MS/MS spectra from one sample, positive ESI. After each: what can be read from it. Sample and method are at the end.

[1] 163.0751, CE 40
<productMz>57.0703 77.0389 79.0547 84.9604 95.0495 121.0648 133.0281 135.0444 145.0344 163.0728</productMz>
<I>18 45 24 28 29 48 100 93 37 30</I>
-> Composition C10H11O2+; not identified further. May be an in-source fragment. RT = 2.2 min.
Peak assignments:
135.0444 C8H7O2+ loss of C2H4
133.0281 C8H5O2+ loss of C2H6
121.0648 C8H9O+ loss of C2H2O
95.0495 C6H7O+ loss of C4H4O
79.0547 C6H7+ loss of C4H4O2
77.0389 C6H5+ loss of C4H6O2

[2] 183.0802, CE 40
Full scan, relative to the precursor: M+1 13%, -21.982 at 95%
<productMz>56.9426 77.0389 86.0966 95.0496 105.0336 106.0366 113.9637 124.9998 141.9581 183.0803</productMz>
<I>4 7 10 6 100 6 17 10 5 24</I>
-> [M+H]+ of C13H10O: Benzophenone, O=C(c1ccccc1)c1ccccc1. Class: Benzene and substituted derivatives. RT = 2.2 min.
Peak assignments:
183.0803 precursor
105.0336 C7H5O+ benzoyl
95.0496 C6H7O+ loss of C7H4
77.0389 C6H5+ phenyl
Ranked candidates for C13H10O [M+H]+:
Benzophenone, O=C(c1ccccc1)c1ccccc1: 0.93
none of these: 0.07

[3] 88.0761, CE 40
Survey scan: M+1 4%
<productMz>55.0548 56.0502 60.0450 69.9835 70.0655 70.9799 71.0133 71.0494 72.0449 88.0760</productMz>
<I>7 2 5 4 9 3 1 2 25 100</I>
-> Composition C4H10NO+; not identified further. RT = 2.2 min.
Peak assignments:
88.0760 precursor
72.0449 C3H6NO+ loss of CH4
71.0494 C4H7O+ loss of NH3
70.0655 C4H8N+ loss of H2O
60.0450 C2H6NO+ loss of C2H4
56.0502 C3H6N+ loss of CH4O
Ranked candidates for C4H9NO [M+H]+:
Isobutyramide, CC(C)C(N)=O: 0.34
Dimethylacetamide, CC(=O)N(C)C: 0.17
Butyramide, CCCC(N)=O: 0.13
2-amino-2-methylcyclopropan-1-ol, CC1(N)CC1O: 0.04
butanal oxime, CCCC=NO: 0.04
none of these: 0.28

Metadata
Organism: Homo sapiens
MS platform: Thermo Q Exactive HF-X Orbitrap
Study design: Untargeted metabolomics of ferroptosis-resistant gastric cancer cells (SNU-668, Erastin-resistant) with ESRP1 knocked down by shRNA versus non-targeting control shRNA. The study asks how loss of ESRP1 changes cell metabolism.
Run details: material: gastric cancer cells; strain: SNU-668 Erastin-resistant; genotype: non-targeting control shRNA; method: positive ion mode; treatment: Control
Data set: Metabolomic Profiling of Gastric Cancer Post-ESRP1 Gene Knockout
